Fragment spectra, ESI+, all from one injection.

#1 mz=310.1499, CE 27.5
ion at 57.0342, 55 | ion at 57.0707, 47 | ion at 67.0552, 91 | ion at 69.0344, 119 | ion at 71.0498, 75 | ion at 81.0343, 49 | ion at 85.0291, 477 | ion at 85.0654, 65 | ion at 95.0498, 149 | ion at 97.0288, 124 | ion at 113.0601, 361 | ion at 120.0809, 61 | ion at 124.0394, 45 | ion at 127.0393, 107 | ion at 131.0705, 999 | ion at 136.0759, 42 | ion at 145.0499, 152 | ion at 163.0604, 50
C12H24NO8+; most likely C12H20O8 as [M+NH4]+. No structure assigned.
Annotated peaks: 57.0342 = C3H5O+; 57.0707 = C4H9+; 67.0552 = C5H7+; 69.0344 = C4H5O+; 71.0498 = C4H7O+; 81.0343 = C5H5O+; 85.0291 = C4H5O2+; 85.0654 = C5H9O+; 95.0498 = C6H7O+; 97.0288 = C5H5O2+; 113.0601 = C6H9O2+; 127.0393 = C6H7O3+; 131.0705 = C6H11O3+; 145.0499 = C6H9O4+; 163.0604 = C6H11O5+

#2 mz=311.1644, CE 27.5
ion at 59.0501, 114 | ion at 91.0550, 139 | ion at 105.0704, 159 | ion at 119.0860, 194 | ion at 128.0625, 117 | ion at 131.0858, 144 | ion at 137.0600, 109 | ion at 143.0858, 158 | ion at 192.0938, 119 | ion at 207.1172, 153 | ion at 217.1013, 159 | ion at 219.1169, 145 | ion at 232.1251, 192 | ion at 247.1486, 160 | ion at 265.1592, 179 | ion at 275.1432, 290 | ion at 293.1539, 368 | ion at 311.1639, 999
Composition C20H23O3+; not identified further.
Annotated peaks: 59.0501 = C3H7O+; 91.0550 = C7H7+; 105.0704 = C8H9+; 119.0860 = C9H11+; 128.0625 = C10H8+•; 131.0858 = C10H11+; 137.0600 = C8H9O2+; 143.0858 = C11H11+; 192.0938 = C15H12+•; 207.1172 = C16H15+; 217.1013 = C17H13+; 219.1169 = C17H15+; 232.1251 = C18H16+•; 247.1486 = C19H19+; 265.1592 = C19H21O+; 275.1432 = C20H19O+; 293.1539 = C20H21O2+; 311.1639 = precursor

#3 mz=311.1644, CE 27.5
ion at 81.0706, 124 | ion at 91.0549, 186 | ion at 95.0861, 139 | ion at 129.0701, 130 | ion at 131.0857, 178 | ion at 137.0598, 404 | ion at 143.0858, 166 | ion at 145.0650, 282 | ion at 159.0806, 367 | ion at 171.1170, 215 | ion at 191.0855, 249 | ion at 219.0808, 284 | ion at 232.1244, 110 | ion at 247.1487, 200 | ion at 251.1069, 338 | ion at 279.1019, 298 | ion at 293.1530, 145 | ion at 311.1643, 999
Composition C20H23O3+; not identified further.
Annotated peaks: 81.0706 = C6H9+; 91.0549 = C7H7+; 95.0861 = C7H11+; 129.0701 = C10H9+; 131.0857 = C10H11+; 137.0598 = C8H9O2+; 143.0858 = C11H11+; 145.0650 = C10H9O+; 159.0806 = C11H11O+; 171.1170 = C13H15+; 191.0855 = C15H11+; 232.1244 = C18H16+•; 247.1487 = C19H19+; 251.1069 = C17H15O2+; 311.1643 = precursor

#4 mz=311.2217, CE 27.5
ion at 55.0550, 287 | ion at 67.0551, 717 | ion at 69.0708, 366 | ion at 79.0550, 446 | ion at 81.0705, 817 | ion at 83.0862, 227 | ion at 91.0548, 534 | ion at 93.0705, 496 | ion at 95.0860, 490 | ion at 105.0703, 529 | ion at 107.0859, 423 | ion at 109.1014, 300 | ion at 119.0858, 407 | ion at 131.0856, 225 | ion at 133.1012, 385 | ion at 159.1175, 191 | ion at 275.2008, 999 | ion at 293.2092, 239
Composition C18H31O4+; not identified further. Class: Fatty Acyls.
Annotated peaks: 55.0550 = C4H7+; 67.0551 = C5H7+; 69.0708 = C5H9+; 79.0550 = C6H7+; 81.0705 = C6H9+; 83.0862 = C6H11+; 91.0548 = C7H7+; 93.0705 = C7H9+; 95.0860 = C7H11+; 105.0703 = C8H9+; 107.0859 = C8H11+; 109.1014 = C8H13+; 119.0858 = C9H11+; 131.0856 = C10H11+; 133.1012 = C10H13+; 159.1175 = C12H15+; 275.2008 = C18H27O2+

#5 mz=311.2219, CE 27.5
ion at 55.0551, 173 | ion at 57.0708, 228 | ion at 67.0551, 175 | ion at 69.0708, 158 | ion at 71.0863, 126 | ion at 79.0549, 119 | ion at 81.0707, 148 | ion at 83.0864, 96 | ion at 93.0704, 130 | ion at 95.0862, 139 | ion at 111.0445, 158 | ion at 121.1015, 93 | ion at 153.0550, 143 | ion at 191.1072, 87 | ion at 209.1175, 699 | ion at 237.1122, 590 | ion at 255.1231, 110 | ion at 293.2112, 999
Composition C18H31O4+; not identified further.
Annotated peaks: 55.0551 = C4H7+; 57.0708 = C4H9+; 67.0551 = C5H7+; 69.0708 = C5H9+; 71.0863 = C5H11+; 79.0549 = C6H7+; 81.0707 = C6H9+; 83.0864 = C6H11+; 93.0704 = C7H9+; 95.0862 = C7H11+; 111.0445 = C6H7O2+; 121.1015 = C9H13+; 153.0550 = C8H9O3+; 209.1175 = C12H17O3+; 293.2112 = C18H29O3+

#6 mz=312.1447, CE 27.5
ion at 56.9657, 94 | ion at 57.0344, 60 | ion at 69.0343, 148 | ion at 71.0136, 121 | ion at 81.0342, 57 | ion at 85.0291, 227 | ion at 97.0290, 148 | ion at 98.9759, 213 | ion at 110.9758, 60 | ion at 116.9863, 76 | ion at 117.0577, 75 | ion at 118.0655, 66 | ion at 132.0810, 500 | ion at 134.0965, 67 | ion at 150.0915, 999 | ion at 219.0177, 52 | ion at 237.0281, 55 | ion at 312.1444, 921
Composition C15H22NO6+; not identified further.
Annotated peaks: 57.0344 = C3H5O+; 69.0343 = C4H5O+; 71.0136 = C3H3O2+; 81.0342 = C5H5O+; 85.0291 = C4H5O2+; 97.0290 = C5H5O2+; 118.0655 = C8H8N+; 132.0810 = C9H10N+; 134.0965 = C9H12N+; 150.0915 = C9H12NO+; 312.1444 = precursor

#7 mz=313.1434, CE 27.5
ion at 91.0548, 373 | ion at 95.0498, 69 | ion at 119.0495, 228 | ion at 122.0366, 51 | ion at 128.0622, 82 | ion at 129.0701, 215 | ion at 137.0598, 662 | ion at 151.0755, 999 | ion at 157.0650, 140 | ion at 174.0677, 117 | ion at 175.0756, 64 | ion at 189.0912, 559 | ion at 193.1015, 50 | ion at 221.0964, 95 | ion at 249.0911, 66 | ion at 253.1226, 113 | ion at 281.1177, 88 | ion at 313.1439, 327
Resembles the [M+H-H2O]+ spectrum of 1-(4-hydroxy-3-methoxyphenyl)-6-methoxy-2,3-dimethyl-3,4-dihydro-1H-naphthalene-2,7-diol (COc1cc(C2c3cc(O)c(OC)cc3CC(C)C2(C)O)ccc1O, m/z 327.1591); the precursor differs by -CH2. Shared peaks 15, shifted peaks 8. That gives C19H21O4+. The scaffold is a hypothesis.
Annotated peaks: 91.0548 = C7H7+; 119.0495 = C8H7O+; 129.0701 = C10H9+; 137.0598 = C8H9O2+; 151.0755 = C9H11O2+; 157.0650 = C11H9O+; 174.0677 = C11H10O2+•; 175.0756 = C11H11O2+; 189.0912 = C12H13O2+; 313.1439 = precursor

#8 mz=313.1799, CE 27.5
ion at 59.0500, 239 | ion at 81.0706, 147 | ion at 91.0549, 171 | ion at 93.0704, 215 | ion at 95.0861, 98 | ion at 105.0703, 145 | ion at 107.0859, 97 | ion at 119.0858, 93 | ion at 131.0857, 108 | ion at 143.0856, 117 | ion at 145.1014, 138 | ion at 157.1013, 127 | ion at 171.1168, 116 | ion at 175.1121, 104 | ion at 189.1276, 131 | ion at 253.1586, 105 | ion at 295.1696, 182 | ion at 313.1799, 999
Composition C20H25O3+; not identified further.
Annotated peaks: 59.0500 = C3H7O+; 81.0706 = C6H9+; 91.0549 = C7H7+; 93.0704 = C7H9+; 95.0861 = C7H11+; 105.0703 = C8H9+; 107.0859 = C8H11+; 119.0858 = C9H11+; 131.0857 = C10H11+; 143.0856 = C11H11+; 145.1014 = C11H13+; 157.1013 = C12H13+; 171.1168 = C13H15+; 175.1121 = C12H15O+; 189.1276 = C13H17O+; 253.1586 = C18H21O+; 295.1696 = C20H23O2+; 313.1799 = precursor

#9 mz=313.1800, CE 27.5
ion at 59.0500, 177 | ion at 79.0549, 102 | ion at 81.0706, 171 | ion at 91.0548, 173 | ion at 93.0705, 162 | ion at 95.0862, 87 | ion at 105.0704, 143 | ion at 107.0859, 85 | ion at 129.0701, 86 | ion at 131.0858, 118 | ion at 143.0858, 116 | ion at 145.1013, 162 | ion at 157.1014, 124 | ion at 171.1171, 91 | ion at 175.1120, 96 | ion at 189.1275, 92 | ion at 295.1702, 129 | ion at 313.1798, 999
Composition C20H25O3+; not identified further.
Annotated peaks: 59.0500 = C3H7O+; 79.0549 = C6H7+; 81.0706 = C6H9+; 91.0548 = C7H7+; 93.0705 = C7H9+; 95.0862 = C7H11+; 105.0704 = C8H9+; 107.0859 = C8H11+; 129.0701 = C10H9+; 131.0858 = C10H11+; 143.0858 = C11H11+; 145.1013 = C11H13+; 157.1014 = C12H13+; 171.1171 = C13H15+; 175.1120 = C12H15O+; 189.1275 = C13H17O+; 295.1702 = C20H23O2+; 313.1798 = precursor

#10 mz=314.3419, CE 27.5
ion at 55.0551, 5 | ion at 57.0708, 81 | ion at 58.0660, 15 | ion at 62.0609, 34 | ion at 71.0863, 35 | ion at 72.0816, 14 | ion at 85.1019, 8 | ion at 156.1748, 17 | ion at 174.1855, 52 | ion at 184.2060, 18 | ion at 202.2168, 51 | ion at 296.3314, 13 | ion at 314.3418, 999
C20H44NO+; most likely C20H43NO as [M+H]+. No structure assigned. Class: Organonitrogen compounds.
Possible structures for C20H43NO [M+H]+ (probability): 0.44 2-[decyl(octyl)amino]ethanol, CCCCCCCCCCN(CCO)CCCCCCCC; 0.56 none of these
Annotated peaks: 55.0551 = C4H7+; 57.0708 = C4H9+; 58.0660 = C3H8N+; 62.0609 = C2H8NO+; 71.0863 = C5H11+; 72.0816 = C4H10N+; 85.1019 = C6H13+; 156.1748 = C10H22N+; 174.1855 = C10H24NO+; 184.2060 = C12H26N+; 202.2168 = C12H28NO+; 296.3314 = C20H42N+; 314.3418 = precursor

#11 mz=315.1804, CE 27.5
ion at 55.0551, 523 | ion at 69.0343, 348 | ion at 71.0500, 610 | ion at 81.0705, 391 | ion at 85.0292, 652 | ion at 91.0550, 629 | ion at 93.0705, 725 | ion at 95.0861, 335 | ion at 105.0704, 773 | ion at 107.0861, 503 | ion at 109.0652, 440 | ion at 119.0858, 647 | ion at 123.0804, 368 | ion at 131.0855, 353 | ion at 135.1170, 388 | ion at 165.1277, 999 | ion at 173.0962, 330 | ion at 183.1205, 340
Composition C16H27O6+; not identified further.
Annotated peaks: 55.0551 = C4H7+; 69.0343 = C4H5O+; 71.0500 = C4H7O+; 81.0705 = C6H9+; 85.0292 = C4H5O2+; 91.0550 = C7H7+; 93.0705 = C7H9+; 95.0861 = C7H11+; 105.0704 = C8H9+; 107.0861 = C8H11+; 109.0652 = C7H9O+; 119.0858 = C9H11+; 123.0804 = C8H11O+; 131.0855 = C10H11+; 135.1170 = C10H15+; 165.1277 = C11H17O+; 173.0962 = C12H13O+

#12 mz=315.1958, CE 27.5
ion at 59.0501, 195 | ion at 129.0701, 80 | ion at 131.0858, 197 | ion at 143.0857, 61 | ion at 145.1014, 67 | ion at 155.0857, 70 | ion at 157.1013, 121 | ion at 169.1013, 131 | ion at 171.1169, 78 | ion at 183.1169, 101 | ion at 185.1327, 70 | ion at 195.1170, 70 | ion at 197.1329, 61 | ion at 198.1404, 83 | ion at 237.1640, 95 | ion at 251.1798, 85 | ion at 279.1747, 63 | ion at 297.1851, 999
Composition C20H27O3+; not identified further.
Possible structures (probability): 0.08 CC1=C(C(=O)O)CCC2(C)c3ccc(C(C)(C)O)cc3CCC12 as [M+H]+; 0.04 CC(C)(O)c1ccc2c(c1)C(O)CC1C(C)(C(=O)O)CCCC21C as [M+H-H2O]+; 0.88 none of these
Annotated peaks: 59.0501 = C3H7O+; 129.0701 = C10H9+; 131.0858 = C10H11+; 143.0857 = C11H11+; 145.1014 = C11H13+; 155.0857 = C12H11+; 157.1013 = C12H13+; 169.1013 = C13H13+; 171.1169 = C13H15+; 183.1169 = C14H15+; 185.1327 = C14H17+; 195.1170 = C15H15+; 197.1329 = C15H17+; 237.1640 = C18H21+; 251.1798 = C19H23+; 279.1747 = C20H23O+; 297.1851 = C20H25O2+

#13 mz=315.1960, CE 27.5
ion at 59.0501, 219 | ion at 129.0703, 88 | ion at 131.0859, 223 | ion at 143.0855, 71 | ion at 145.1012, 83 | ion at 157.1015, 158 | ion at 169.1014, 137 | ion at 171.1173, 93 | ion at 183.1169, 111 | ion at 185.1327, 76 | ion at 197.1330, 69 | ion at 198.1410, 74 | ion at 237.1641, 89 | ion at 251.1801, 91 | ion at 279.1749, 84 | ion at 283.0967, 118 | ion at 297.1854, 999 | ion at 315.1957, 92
Composition C20H27O3+; not identified further.
Annotated peaks: 59.0501 = C3H7O+; 129.0703 = C10H9+; 131.0859 = C10H11+; 143.0855 = C11H11+; 145.1012 = C11H13+; 157.1015 = C12H13+; 169.1014 = C13H13+; 171.1173 = C13H15+; 183.1169 = C14H15+; 185.1327 = C14H17+; 197.1330 = C15H17+; 237.1641 = C18H21+; 251.1801 = C19H23+; 279.1749 = C20H23O+; 297.1854 = C20H25O2+; 315.1957 = precursor

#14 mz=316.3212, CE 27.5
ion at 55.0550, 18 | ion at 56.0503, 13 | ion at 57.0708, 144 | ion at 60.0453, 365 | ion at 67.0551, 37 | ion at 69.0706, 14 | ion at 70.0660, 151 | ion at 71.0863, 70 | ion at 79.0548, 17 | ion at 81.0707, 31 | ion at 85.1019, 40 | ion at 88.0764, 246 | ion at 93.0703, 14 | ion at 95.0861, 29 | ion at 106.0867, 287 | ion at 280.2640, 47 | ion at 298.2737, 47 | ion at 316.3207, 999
Composition C19H42NO2+; not identified further.
Possible structures for C19H41NO2 [M+H]+ (probability): 0.45 2-[2-hydroxyethyl(pentadecyl)amino]ethanol, CCCCCCCCCCCCCCCN(CCO)CCO; 0.55 none of these
Annotated peaks: 55.0550 = C4H7+; 57.0708 = C4H9+; 60.0453 = C2H6NO+; 67.0551 = C5H7+; 70.0660 = C4H8N+; 71.0863 = C5H11+; 79.0548 = C6H7+; 81.0707 = C6H9+; 85.1019 = C6H13+; 88.0764 = C4H10NO+; 95.0861 = C7H11+; 106.0867 = C4H12NO2+; 316.3207 = precursor

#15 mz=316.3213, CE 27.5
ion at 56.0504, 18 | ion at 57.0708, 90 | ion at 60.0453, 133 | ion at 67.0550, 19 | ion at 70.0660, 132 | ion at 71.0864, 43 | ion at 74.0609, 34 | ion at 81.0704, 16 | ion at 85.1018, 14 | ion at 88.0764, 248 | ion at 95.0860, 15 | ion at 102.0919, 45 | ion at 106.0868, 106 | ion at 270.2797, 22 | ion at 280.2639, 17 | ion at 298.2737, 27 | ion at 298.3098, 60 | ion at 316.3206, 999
Composition C19H42NO2+; not identified further.
Possible structures for C19H41NO2 [M+H]+ (probability): 0.45 2-[2-hydroxyethyl(pentadecyl)amino]ethanol, CCCCCCCCCCCCCCCN(CCO)CCO; 0.55 none of these
Annotated peaks: 56.0504 = C3H6N+; 57.0708 = C4H9+; 60.0453 = C2H6NO+; 67.0550 = C5H7+; 70.0660 = C4H8N+; 71.0864 = C5H11+; 74.0609 = C3H8NO+; 81.0704 = C6H9+; 85.1018 = C6H13+; 88.0764 = C4H10NO+; 95.0860 = C7H11+; 102.0919 = C5H12NO+; 106.0868 = C4H12NO2+; 270.2797 = C17H36NO+; 316.3206 = precursor

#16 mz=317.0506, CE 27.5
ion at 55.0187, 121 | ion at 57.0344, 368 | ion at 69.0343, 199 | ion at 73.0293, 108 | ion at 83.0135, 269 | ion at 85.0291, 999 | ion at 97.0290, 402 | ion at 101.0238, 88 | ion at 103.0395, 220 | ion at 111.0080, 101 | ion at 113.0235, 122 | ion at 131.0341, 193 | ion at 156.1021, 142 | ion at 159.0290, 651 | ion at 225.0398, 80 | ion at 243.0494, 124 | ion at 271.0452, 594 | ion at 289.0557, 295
Level 4: C12H13O10+.
Annotated peaks: 55.0187 = C3H3O+; 57.0344 = C3H5O+; 69.0343 = C4H5O+; 73.0293 = C3H5O2+; 83.0135 = C4H3O2+; 85.0291 = C4H5O2+; 97.0290 = C5H5O2+; 101.0238 = C4H5O3+; 103.0395 = C4H7O3+; 111.0080 = C5H3O3+; 113.0235 = C5H5O3+; 131.0341 = C5H7O4+; 159.0290 = C6H7O5+; 225.0398 = C10H9O6+; 271.0452 = C11H11O8+; 289.0557 = C11H13O9+

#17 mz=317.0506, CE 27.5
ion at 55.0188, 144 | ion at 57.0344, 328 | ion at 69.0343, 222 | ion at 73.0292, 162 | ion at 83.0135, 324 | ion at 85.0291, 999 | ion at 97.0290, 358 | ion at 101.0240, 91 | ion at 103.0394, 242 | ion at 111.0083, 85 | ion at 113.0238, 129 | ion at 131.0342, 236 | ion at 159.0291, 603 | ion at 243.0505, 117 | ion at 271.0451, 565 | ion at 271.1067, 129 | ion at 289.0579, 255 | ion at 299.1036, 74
Precursor ion composition C12H13O10+; no structure assigned.
Annotated peaks: 55.0188 = C3H3O+; 57.0344 = C3H5O+; 69.0343 = C4H5O+; 73.0292 = C3H5O2+; 83.0135 = C4H3O2+; 85.0291 = C4H5O2+; 97.0290 = C5H5O2+; 101.0240 = C4H5O3+; 103.0394 = C4H7O3+; 111.0083 = C5H3O3+; 113.0238 = C5H5O3+; 131.0342 = C5H7O4+; 159.0291 = C6H7O5+; 243.0505 = C10H11O7+; 271.0451 = C11H11O8+

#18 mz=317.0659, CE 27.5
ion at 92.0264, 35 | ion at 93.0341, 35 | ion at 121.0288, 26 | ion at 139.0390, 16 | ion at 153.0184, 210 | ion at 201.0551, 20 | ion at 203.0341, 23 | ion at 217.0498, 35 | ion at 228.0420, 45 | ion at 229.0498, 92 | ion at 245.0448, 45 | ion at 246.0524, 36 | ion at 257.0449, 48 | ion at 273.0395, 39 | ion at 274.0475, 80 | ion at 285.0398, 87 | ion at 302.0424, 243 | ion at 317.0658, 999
Composition C16H13O7+; not identified further. Class: Flavonoids.
Annotated peaks: 92.0264 = C6H4O+•; 93.0341 = C6H5O+; 121.0288 = C7H5O2+; 139.0390 = C7H7O3+; 153.0184 = C7H5O4+; 201.0551 = C12H9O3+; 203.0341 = C11H7O4+; 217.0498 = C12H9O4+; 228.0420 = C13H8O4+•; 229.0498 = C13H9O4+; 245.0448 = C13H9O5+; 246.0524 = C13H10O5+•; 257.0449 = C14H9O5+; 273.0395 = C14H9O6+; 274.0475 = C14H10O6+•; 285.0398 = C15H9O6+; 302.0424 = C15H10O7+•; 317.0658 = precursor

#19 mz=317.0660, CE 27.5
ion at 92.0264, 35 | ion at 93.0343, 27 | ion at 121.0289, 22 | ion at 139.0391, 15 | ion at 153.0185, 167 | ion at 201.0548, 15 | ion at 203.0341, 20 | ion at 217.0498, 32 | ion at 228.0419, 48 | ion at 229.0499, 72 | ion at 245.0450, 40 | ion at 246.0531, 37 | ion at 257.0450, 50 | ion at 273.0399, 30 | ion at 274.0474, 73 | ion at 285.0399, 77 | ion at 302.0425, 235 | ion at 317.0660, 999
Composition C16H13O7+; not identified further. Class: Flavonoids.
Annotated peaks: 92.0264 = C6H4O+•; 93.0343 = C6H5O+; 121.0289 = C7H5O2+; 139.0391 = C7H7O3+; 153.0185 = C7H5O4+; 201.0548 = C12H9O3+; 203.0341 = C11H7O4+; 217.0498 = C12H9O4+; 228.0419 = C13H8O4+•; 229.0499 = C13H9O4+; 245.0450 = C13H9O5+; 246.0531 = C13H10O5+•; 257.0450 = C14H9O5+; 273.0399 = C14H9O6+; 274.0474 = C14H10O6+•; 285.0399 = C15H9O6+; 302.0425 = C15H10O7+•; 317.0660 = precursor

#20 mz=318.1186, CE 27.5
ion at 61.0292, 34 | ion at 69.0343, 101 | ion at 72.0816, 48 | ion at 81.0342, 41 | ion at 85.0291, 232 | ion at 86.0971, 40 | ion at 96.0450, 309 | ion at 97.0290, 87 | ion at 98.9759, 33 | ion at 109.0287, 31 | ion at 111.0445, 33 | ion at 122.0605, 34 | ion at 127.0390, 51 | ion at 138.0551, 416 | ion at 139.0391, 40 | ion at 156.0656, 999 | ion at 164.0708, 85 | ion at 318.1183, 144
Composition C13H20NO8+; not identified further.
Annotated peaks: 69.0343 = C4H5O+; 72.0816 = C4H10N+; 81.0342 = C5H5O+; 85.0291 = C4H5O2+; 86.0971 = C5H12N+; 96.0450 = C5H6NO+; 97.0290 = C5H5O2+; 127.0390 = C6H7O3+; 138.0551 = C7H8NO2+; 139.0391 = C7H7O3+; 156.0656 = C7H10NO3+; 164.0708 = C9H10NO2+; 318.1183 = precursor

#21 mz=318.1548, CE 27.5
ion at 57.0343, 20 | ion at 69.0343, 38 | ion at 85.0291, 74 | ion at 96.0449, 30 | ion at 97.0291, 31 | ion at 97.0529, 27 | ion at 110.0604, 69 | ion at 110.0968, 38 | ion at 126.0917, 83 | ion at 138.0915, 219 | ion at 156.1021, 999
C14H24NO7+; most likely C14H23NO7 as [M+H]+. No structure assigned.
Annotated peaks: 85.0291 = C4H5O2+; 110.0604 = C6H8NO+; 126.0917 = C7H12NO+; 138.0915 = C8H12NO+; 156.1021 = C8H14NO2+

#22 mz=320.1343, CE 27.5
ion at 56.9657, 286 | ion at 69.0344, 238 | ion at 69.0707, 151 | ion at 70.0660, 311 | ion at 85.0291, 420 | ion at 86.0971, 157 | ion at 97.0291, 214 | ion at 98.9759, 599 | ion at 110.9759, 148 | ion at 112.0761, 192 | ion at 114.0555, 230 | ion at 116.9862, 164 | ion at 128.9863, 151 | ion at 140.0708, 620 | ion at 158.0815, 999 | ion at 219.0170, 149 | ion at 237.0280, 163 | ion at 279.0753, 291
Composition C13H22NO8+; not identified further.
Annotated peaks: 69.0344 = C4H5O+; 69.0707 = C5H9+; 70.0660 = C4H8N+; 85.0291 = C4H5O2+; 86.0971 = C5H12N+; 97.0291 = C5H5O2+; 112.0761 = C6H10NO+; 114.0555 = C5H8NO2+; 140.0708 = C7H10NO2+; 158.0815 = C7H12NO3+

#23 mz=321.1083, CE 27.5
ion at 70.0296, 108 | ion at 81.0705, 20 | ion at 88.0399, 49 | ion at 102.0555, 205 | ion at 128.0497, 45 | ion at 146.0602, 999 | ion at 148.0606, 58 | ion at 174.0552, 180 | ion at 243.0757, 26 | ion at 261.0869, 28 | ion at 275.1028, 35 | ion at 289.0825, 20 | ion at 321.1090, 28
C15H17N2O6+; most likely C15H16N2O6 as [M+H]+. No structure assigned. Class: Carboxylic acids and derivatives.
Possible structures for C15H16N2O6 [M+H]+ (probability): 0.33 COC(=O)CC(NC(=O)CC1C(=O)Nc2ccccc21)C(=O)O; 0.67 none of these
Annotated peaks: 70.0296 = C3H4NO+; 88.0399 = C3H6NO2+; 102.0555 = C4H8NO2+; 128.0497 = C9H6N+; 146.0602 = C9H8NO+; 148.0606 = C5H10NO4+; 174.0552 = C10H8NO2+; 321.1090 = precursor

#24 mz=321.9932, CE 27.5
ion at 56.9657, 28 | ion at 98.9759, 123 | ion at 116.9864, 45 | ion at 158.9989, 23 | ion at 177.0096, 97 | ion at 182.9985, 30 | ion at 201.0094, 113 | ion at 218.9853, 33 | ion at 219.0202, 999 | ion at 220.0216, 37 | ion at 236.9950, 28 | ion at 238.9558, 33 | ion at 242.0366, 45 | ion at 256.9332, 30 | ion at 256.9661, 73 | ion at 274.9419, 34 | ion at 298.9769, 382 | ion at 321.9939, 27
No annotation.

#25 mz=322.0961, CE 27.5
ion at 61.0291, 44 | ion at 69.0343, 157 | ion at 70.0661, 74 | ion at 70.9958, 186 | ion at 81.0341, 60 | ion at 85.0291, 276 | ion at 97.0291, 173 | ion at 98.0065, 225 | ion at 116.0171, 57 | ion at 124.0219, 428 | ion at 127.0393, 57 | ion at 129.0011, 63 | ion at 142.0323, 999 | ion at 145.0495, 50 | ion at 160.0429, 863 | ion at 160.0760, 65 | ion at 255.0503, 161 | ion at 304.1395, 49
C12H20NO7S+; most likely C12H19NO7S as [M+H]+. No structure assigned.
Annotated peaks: 61.0291 = C2H5O2+; 69.0343 = C4H5O+; 70.0661 = C4H8N+; 70.9958 = C3H3S+; 81.0341 = C5H5O+; 85.0291 = C4H5O2+; 97.0291 = C5H5O2+; 98.0065 = C4H4NS+; 116.0171 = C4H6NOS+; 124.0219 = C6H6NS+; 127.0393 = C6H7O3+; 129.0011 = C5H5O2S+; 142.0323 = C6H8NOS+; 145.0495 = C6H9O4+; 160.0429 = C6H10NO2S+; 160.0760 = C10H10NO+

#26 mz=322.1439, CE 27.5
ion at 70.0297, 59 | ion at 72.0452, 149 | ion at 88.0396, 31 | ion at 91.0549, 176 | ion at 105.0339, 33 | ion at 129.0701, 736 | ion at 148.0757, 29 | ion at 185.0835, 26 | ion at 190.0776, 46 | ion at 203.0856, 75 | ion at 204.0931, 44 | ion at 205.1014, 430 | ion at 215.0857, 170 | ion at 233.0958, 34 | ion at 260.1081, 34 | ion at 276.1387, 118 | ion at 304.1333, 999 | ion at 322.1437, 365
Composition C20H20NO3+; not identified further.
Annotated peaks: 70.0297 = C3H4NO+; 72.0452 = C3H6NO+; 91.0549 = C7H7+; 129.0701 = C10H9+; 203.0856 = C16H11+; 205.1014 = C16H13+; 215.0857 = C17H11+; 276.1387 = C19H18NO+; 304.1333 = C20H18NO2+; 322.1437 = precursor

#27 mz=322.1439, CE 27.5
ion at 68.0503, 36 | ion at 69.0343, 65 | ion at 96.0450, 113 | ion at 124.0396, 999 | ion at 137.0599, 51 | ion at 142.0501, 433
Ion formula probably C20H20NO3+.
Annotated peaks: 69.0343 = C4H5O+; 96.0450 = C5H6NO+; 124.0396 = C6H6NO2+; 137.0599 = C8H9O2+; 142.0501 = C6H8NO3+

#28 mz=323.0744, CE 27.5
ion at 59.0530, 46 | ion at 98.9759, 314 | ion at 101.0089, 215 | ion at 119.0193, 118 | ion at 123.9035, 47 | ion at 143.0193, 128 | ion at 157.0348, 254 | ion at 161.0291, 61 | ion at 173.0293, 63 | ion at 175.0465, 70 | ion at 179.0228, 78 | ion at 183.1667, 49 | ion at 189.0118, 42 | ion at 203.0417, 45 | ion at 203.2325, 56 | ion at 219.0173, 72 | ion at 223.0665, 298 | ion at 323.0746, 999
Unassigned.

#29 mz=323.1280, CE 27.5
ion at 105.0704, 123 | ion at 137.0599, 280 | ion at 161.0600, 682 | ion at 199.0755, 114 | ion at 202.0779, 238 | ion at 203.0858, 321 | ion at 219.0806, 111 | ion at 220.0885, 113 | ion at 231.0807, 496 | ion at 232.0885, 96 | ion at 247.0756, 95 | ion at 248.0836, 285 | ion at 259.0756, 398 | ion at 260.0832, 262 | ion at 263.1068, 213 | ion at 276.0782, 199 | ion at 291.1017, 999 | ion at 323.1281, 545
Composition C20H19O4+; not identified further.
Annotated peaks: 105.0704 = C8H9+; 137.0599 = C8H9O2+; 161.0600 = C10H9O2+; 199.0755 = C13H11O2+; 202.0779 = C16H10+•; 203.0858 = C16H11+; 219.0806 = C16H11O+; 220.0885 = C16H12O+•; 231.0807 = C17H11O+; 247.0756 = C17H11O2+; 248.0836 = C17H12O2+•; 259.0756 = C18H11O2+; 260.0832 = C18H12O2+•; 263.1068 = C18H15O2+; 276.0782 = C18H12O3+•; 291.1017 = C19H15O3+; 323.1281 = precursor

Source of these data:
Study organism: Euonymus alatus
Instrument: Q Exactive
Title: Reference metabolome of Euonymus alatus, several tissues, redundant spectra removed
